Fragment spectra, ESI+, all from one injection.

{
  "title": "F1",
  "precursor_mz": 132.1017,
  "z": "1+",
  "peaks": [[41.0385, 5, "C3H5+"], [43.0541, 3, "C3H7+"], [44.0494, 13, "C2H6N+"], [56.0494, 7], [57.0334, 19], [58.0287, 5], [58.0651, 2], [68.0494, 3], [69.0698, 5, "C5H9+"], [84.0445, 2], [86.0599, 4], [86.0964, 100, "C5H12N+"], [132.1020, 2, "C6H14NO2+ precursor"]]
}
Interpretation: [M+H]+ of C6H13NO2. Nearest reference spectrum Leucine, OC(=O)C(N)CC(C)C; the fit is partial, so an isomer is as likely. Ambiguous: Norleucine (CCCCC(N)C(=O)O) fits too. Compound class: Carboxylic acids and derivatives. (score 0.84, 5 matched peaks). Retention 90 s. Collision energy 50.

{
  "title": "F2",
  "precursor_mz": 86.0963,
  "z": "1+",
  "peaks": [[41.0385, 14, "C3H5+"], [42.0338, 3, "C2H4N+"], [43.0542, 13, "C3H7+"], [44.0131, 1], [44.0494, 45, "C2H6N+"], [57.0570, 4], [58.0650, 2], [69.0332, 1], [69.0698, 15, "C5H9+"], [86.0964, 100, "C5H12N+ precursor"]]
}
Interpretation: Ion formula C5H12N+; adduct and structure open. Possibly formed in the source. Retention 90 s. Collision energy 50.

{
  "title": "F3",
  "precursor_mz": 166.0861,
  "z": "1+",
  "peaks": [[83.0602, 3], [93.0698, 4, "C7H9+"], [95.0602, 2], [103.0541, 14, "C8H7+"], [107.0490, 2, "C7H7O+"], [110.0710, 8], [120.0807, 100, "C8H10N+"]]
}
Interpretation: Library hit: Phenylalanine; C9H11NO2; [M+H]+; NC(Cc1ccccc1)C(=O)O. A positional isomer or stereoisomer could give the same spectrum. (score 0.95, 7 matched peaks). Retention 90 s. Collision energy 50.

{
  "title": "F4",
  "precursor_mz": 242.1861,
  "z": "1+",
  "peaks": [[54.0339, 6, "C3H4N+"], [55.0373, 4], [55.0542, 6, "C4H7+"], [59.0490, 28, "C3H7O+"], [67.0541, 6, "C5H7+"], [69.0698, 20, "C5H9+"], [70.0650, 34, "C4H8N+"], [71.0686, 15], [82.0651, 54, "C5H8N+"], [83.0625, 4], [83.0682, 32], [84.0443, 8, "C4H6NO+"], [84.0807, 72, "C5H10N+"], [85.0396, 32, "C3H5N2O+"], [86.0964, 77, "C5H12N+"], [96.0808, 12, "C6H10N+"], [98.0964, 4], [110.0605, 5, "C6H8NO+"], [112.0756, 30, "C6H10NO+"], [113.0347, 15, "C4H5N2O2+"], [113.1073, 32, "C6H13N2+"], [128.0904, 6], [129.0549, 18], [129.1025, 8, "C6H13N2O+"], [139.0870, 4, "C7H11N2O+"], [140.0904, 5], [141.1019, 47, "C7H13N2O+"], [152.1436, 15, "C10H18N+"], [168.1578, 8], [169.0976, 5, "C8H13N2O2+"], [178.1425, 7], [195.1495, 5, "C11H19N2O+"], [196.1528, 62], [197.1649, 32, "C11H21N2O+"], [225.1599, 100, "C12H21N2O2+"], [242.1873, 24, "C12H24N3O2+ precursor"]]
}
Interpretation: Ion formula probably C12H24N3O2+. Retention 90 s. Collision energy 50.
Candidates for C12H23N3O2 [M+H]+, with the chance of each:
3-(4-aminobutyl)-6-(2-methylpropyl)piperazine-2,5-dione, CC(C)CC1NC(=O)C(CCCCN)NC1=O (18%)
3-(4-aminobutyl)-6-[(2S)-butan-2-yl]piperazine-2,5-dione, CCC(C)C1NC(=O)C(CCCCN)NC1=O (in silico) (3%)
something else (79%)

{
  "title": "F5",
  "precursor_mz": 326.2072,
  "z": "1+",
  "peaks": [[55.0542, 2], [68.0494, 4, "C4H6N+"], [69.0699, 4, "C5H9+"], [70.0650, 100, "C4H8N+"], [72.0809, 5, "C4H10N+"], [82.0652, 7, "C5H8N+"], [84.0807, 2], [86.0962, 11, "C5H12N+"], [96.0450, 3], [97.0286, 4, "C5H5O2+"], [98.0599, 3], [110.0965, 3], [112.1122, 6, "C7H14N+"], [113.0710, 6, "C5H9N2O+"], [116.0708, 5, "C5H10NO2+"], [139.1231, 31, "C8H15N2+"], [149.1069, 5, "C9H13N2+"], [153.1384, 12, "C9H17N2+"], [166.0858, 3], [167.0903, 4], [167.1178, 27, "C9H15N2O+"], [181.1337, 24, "C10H17N2O+"], [183.1500, 10, "C10H19N2O+"], [195.1143, 3], [209.1261, 3], [229.1536, 13, "C11H21N2O3+"]]
}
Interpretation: Likely formula C16H27N3O4 ([M+H]+, ion C16H28N3O4+). Retention 90 s. Collision energy 50.

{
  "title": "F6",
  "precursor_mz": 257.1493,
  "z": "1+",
  "peaks": [[55.0543, 10, "C4H7+"], [56.0494, 14, "C3H6N+"], [69.0698, 12, "C5H9+"], [70.0650, 27, "C4H8N+"], [72.0808, 15, "C4H10N+"], [81.0699, 4, "C6H9+"], [86.0963, 17, "C5H12N+"], [98.0600, 52, "C5H8NO+"], [98.0964, 100, "C6H12N+"], [112.0760, 4, "C6H10NO+"], [112.1119, 35, "C7H14N+"], [120.1376, 4], [126.0551, 10, "C6H8NO2+"], [140.1435, 5, "C9H18N+"], [144.1017, 29, "C7H14NO2+"], [158.1178, 14, "C8H16NO2+"], [179.9335, 4], [212.1469, 6], [243.9736, 4]]
}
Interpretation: Ion formula C12H21N2O4+; adduct and structure open. Retention 90 s. Collision energy 50.

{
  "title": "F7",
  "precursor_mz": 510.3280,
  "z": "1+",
  "peaks": [[70.0650, 100, "C4H8N+"], [72.0808, 54, "C4H10N+"], [110.9020, 8], [116.0711, 20, "C5H10NO2+"], [171.1497, 19, "C9H19N2O+"], [199.1437, 10, "C10H19N2O2+"], [213.1231, 33, "C10H17N2O3+"], [268.9291, 7], [368.8400, 7]]
}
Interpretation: Likely formula C25H43N5O6 ([M+H]+, ion C25H44N5O6+). Likely class: Polypeptides. Retention 90 s. Collision energy 50.
Candidates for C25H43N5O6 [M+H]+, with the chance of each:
CC(C)C(N)C(=O)NC(C(=O)NC(C(=O)N1CCCC1C(=O)N1CCCC1C(=O)O)C(C)C)C(C)C (53%)
something else (47%)

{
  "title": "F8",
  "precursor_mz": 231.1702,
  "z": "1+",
  "peaks": [[55.0542, 14, "C4H7+"], [69.0698, 6], [72.0807, 100, "C4H10N+"], [86.0964, 84, "C5H12N+"], [132.1017, 3, "C6H14NO2+"]]
}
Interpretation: Putatively ValylIsoleucine (C11H22N2O3, [M+H]+): CCC(C)C(NC(=O)C(N)C(C)C)C(=O)O No standard was run, so an isomer is possible. (Carboxylic acids and derivatives). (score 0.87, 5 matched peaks). Retention 91 s. Collision energy 50.

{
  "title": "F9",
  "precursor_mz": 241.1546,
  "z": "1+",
  "peaks": [[54.0338, 13, "C3H4N+"], [55.0542, 8, "C4H7+"], [69.0697, 7, "C5H9+"], [70.0651, 24, "C4H8N+"], [72.0808, 2], [82.0651, 100, "C5H8N+"], [84.0807, 2], [86.0964, 7, "C5H12N+"], [109.0760, 3], [110.0599, 5, "C6H8NO+"], [127.0866, 13, "C6H11N2O+"], [128.0706, 6, "C6H10NO2+"], [138.1279, 3], [139.0865, 15, "C7H11N2O+"], [167.1544, 13, "C10H19N2+"], [177.1387, 8, "C11H17N2+"], [195.1492, 79, "C11H19N2O+"], [241.1547, 14, "C12H21N2O3+ precursor"]]
}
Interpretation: Likely formula C12H20N2O3 ([M+H]+, ion C12H21N2O3+). Likely class: Carboxylic acids and derivatives. Retention 91 s. Collision energy 50.
Candidates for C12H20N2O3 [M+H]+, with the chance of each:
CCC(C)C(NC(=O)C1=NCCCC1)C(=O)O (in silico) (11%)
CC(C)CC(NC(=O)C1=NCCCC1)C(=O)O (in silico) (3%)
something else (86%)

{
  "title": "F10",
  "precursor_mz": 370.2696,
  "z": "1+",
  "peaks": [[56.0494, 9, "C3H6N+"], [58.0652, 7, "C3H8N+"], [69.0699, 25, "C5H9+"], [70.0652, 23, "C4H8N+"], [86.0964, 22, "C5H12N+"], [96.0806, 13, "C6H10N+"], [97.0851, 9], [98.0964, 39, "C6H12N+"], [112.1120, 100, "C7H14N+"], [157.0975, 10, "C7H13N2O2+"], [225.1606, 7, "C12H21N2O2+"], [225.1964, 15, "C13H25N2O+"], [350.9885, 7]]
}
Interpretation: Likely formula C19H35N3O4 ([M+H]+, ion C19H36N3O4+). Retention 91 s. Collision energy 50.

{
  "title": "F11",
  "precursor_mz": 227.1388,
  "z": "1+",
  "peaks": [[54.0338, 9, "C3H4N+"], [55.0543, 7, "C4H7+"], [58.0652, 5, "C3H8N+"], [68.0493, 19, "C4H6N+"], [69.0698, 19, "C5H9+"], [70.0650, 63, "C4H8N+"], [72.0808, 10, "C4H10N+"], [82.0651, 84, "C5H8N+"], [84.0443, 11, "C4H6NO+"], [84.0808, 5, "C5H10N+"], [86.0602, 13, "C4H8NO+"], [86.0963, 100, "C5H12N+"], [96.0440, 8, "C5H6NO+"], [105.0698, 19, "C8H9+"], [110.0601, 4, "C6H8NO+"], [111.0917, 6, "C6H11N2+"], [113.0712, 10, "C5H9N2O+"], [114.0550, 7, "C5H8NO2+"], [124.1123, 21, "C8H14N+"], [125.0709, 21, "C6H9N2O+"], [126.1281, 8, "C8H16N+"], [136.1123, 6, "C9H14N+"], [139.0874, 7, "C7H11N2O+"], [153.1387, 68, "C9H17N2+"], [163.1231, 9, "C10H15N2+"], [181.0762, 7], [181.1018, 4], [181.1336, 88, "C10H17N2O+"], [199.0871, 18], [210.1317, 10], [227.1367, 18, "C11H19N2O3+ precursor"]]
}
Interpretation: Likely formula C11H18N2O3 ([M+H]+, ion C11H19N2O3+). Likely class: Carboxylic acids and derivatives. Retention 91 s. Collision energy 50.
Candidates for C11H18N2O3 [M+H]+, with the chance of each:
CC(C)C(NC(=O)C1=NCCCC1)C(=O)O (in silico) (17%)
something else (83%)

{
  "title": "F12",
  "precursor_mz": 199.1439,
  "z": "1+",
  "peaks": [[55.0544, 7, "C4H7+"], [56.0495, 7, "C3H6N+"], [69.0699, 12, "C5H9+"], [70.0651, 49, "C4H8N+"], [71.9684, 3], [72.0807, 81, "C4H10N+"], [74.0598, 3], [78.0818, 3], [84.0444, 4], [85.0759, 4, "C4H9N2+"], [86.0964, 100, "C5H12N+"], [97.0763, 7, "C5H9N2+"], [109.0759, 6, "C6H9N2+"], [121.0758, 16, "C7H9N2+"], [125.0708, 24, "C6H9N2O+"], [133.0765, 6, "C8H9N2+"], [134.0700, 2], [134.0837, 3], [135.0912, 14, "C8H11N2+"], [145.0759, 3], [153.1022, 21, "C8H13N2O+"], [153.1385, 7, "C9H17N2+"], [163.0865, 23], [181.0964, 14], [199.1442, 4, "C10H19N2O2+ precursor"]]
}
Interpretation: Ion formula C10H19N2O2+; adduct and structure open. Retention 91 s. Collision energy 50.
Candidates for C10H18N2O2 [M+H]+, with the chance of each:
3,6-Diisopropylpiperazine-2,5-dione, CC(C)C1NC(=O)C(C(C)C)NC1=O (22%)
3-propan-2-yl-6-propylpiperazine-2,5-dione, CCCC1NC(=O)C(C(C)C)NC1=O (14%)
something else (64%)

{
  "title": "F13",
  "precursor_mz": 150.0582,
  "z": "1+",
  "peaks": [[56.0494, 100, "C3H6N+"], [61.0106, 71, "C2H5S+"], [74.0237, 9, "C2H4NO2+"], [74.0601, 4, "C3H8NO+"], [87.0264, 11, "C4H7S+"], [102.0551, 15, "C4H8NO2+"], [104.0528, 38, "C4H10NS+"], [133.0318, 22, "C5H9O2S+"]]
}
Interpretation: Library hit: Methionine; C5H11NO2S; [M+H]+; CSCCC(N)C(=O)O. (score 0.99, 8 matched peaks). Retention 92 s. Collision energy 50.

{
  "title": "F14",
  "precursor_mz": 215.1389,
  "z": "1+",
  "peaks": [[56.0495, 5], [57.0335, 2], [69.0700, 3, "C5H9+"], [70.0650, 100, "C4H8N+"], [72.0806, 2, "C4H10N+"], [84.0444, 4, "C4H6NO+"], [86.0963, 10, "C5H12N+"], [116.0704, 2, "C5H10NO2+"], [132.0653, 6], [187.1241, 2], [215.1395, 3, "C10H19N2O3+ precursor"]]
}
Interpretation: [M+H]+ of C10H18N2O3. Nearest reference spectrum H-Pro-Val-OH, CC(C)C(NC(=O)C1CCCN1)C(=O)O; the fit is partial, so an isomer is as likely. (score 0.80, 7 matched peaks). Retention 92 s. Collision energy 50.

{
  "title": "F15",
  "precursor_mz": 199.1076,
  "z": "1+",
  "peaks": [[55.0543, 11, "C4H7+"], [56.0493, 7, "C3H6N+"], [61.0286, 5, "C2H5O2+"], [66.0337, 4, "C4H4N+"], [69.0700, 12, "C5H9+"], [70.0650, 44, "C4H8N+"], [72.0807, 89, "C4H10N+"], [74.0965, 3], [79.9305, 3], [85.0759, 4], [86.0963, 100, "C5H12N+"], [97.0758, 7, "C5H9N2+"], [109.0760, 6, "C6H9N2+"], [121.0756, 24, "C7H9N2+"], [125.0711, 18, "C6H9N2O+"], [133.0765, 3], [135.0914, 18, "C8H11N2+"], [145.0753, 4], [153.1022, 14, "C8H13N2O+"], [153.1379, 15], [163.0865, 21, "C9H11N2O+"], [181.0800, 3], [181.0970, 16, "C9H13N2O2+"], [199.1075, 9, "C9H15N2O3+ precursor"]]
}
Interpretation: Likely formula C9H14N2O3 ([M+H]+, ion C9H15N2O3+). Retention 92 s. Collision energy 50.

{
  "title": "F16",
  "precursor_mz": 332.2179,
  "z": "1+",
  "peaks": [[58.0651, 39, "C3H8N+"], [70.0650, 4, "C4H8N+"], [86.0964, 3], [91.0542, 100, "C7H7+"], [235.1520, 3], [240.2686, 24]]
}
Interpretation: Ion formula C15H30N3O5+; adduct and structure open. This ion alone may not settle the call. Retention 92 s. Collision energy 50.

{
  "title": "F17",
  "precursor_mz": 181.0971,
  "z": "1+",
  "peaks": [[54.0338, 5, "C3H4N+"], [55.0543, 8, "C4H7+"], [68.0494, 17, "C4H6N+"], [69.0654, 3], [69.0698, 16, "C5H9+"], [70.0651, 33, "C4H8N+"], [82.0651, 43, "C5H8N+"], [84.0443, 8, "C4H6NO+"], [84.0808, 5, "C5H10N+"], [96.0444, 9, "C5H6NO+"], [98.0598, 3, "C5H8NO+"], [107.0604, 2], [109.0760, 5, "C6H9N2+"], [111.0916, 9, "C6H11N2+"], [113.0710, 15, "C5H9N2O+"], [114.0549, 13, "C5H8NO2+"], [121.0759, 4, "C7H9N2+"], [122.0836, 10, "C7H10N2+•"], [123.0912, 2], [124.1119, 26], [125.0710, 38, "C6H9N2O+"], [126.1274, 9], [128.0716, 2], [135.0917, 62, "C8H11N2+"], [136.1000, 10, "C8H12N2+•"], [136.1116, 3], [137.1073, 19, "C8H13N2+"], [139.0865, 7, "C7H11N2O+"], [153.1024, 8, "C8H13N2O+"], [153.1385, 44], [163.0864, 24, "C9H11N2O+"], [163.1229, 12], [181.0972, 100, "C9H13N2O2+ precursor"]]
}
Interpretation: Ion formula C9H13N2O2+; adduct and structure open. Retention 93 s. Collision energy 50.

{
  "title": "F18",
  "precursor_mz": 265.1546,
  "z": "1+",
  "peaks": [[55.0543, 4, "C4H7+"], [71.0852, 2], [72.0808, 14, "C4H10N+"], [93.0701, 2], [93.9390, 2], [103.0543, 6, "C8H7+"], [120.0807, 100, "C8H10N+"], [123.0921, 5, "C7H11N2+"], [149.1072, 17, "C9H13N2+"], [151.0869, 4], [177.1026, 6, "C10H13N2O+"], [195.1133, 9, "C10H15N2O2+"], [219.1483, 5, "C13H19N2O+"], [247.1461, 2], [265.1573, 4, "C14H21N2O3+ precursor"]]
}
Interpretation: Ion formula C14H21N2O3+; adduct and structure open. Retention 93 s. Collision energy 50.

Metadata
Sample origin: Escherichia coli
Acquired on: Thermo Orbitrap Exploris 240
Material: culture supernatant
Dose: 4x MIC
Time: 2 h
Strain: clinical isolate
Data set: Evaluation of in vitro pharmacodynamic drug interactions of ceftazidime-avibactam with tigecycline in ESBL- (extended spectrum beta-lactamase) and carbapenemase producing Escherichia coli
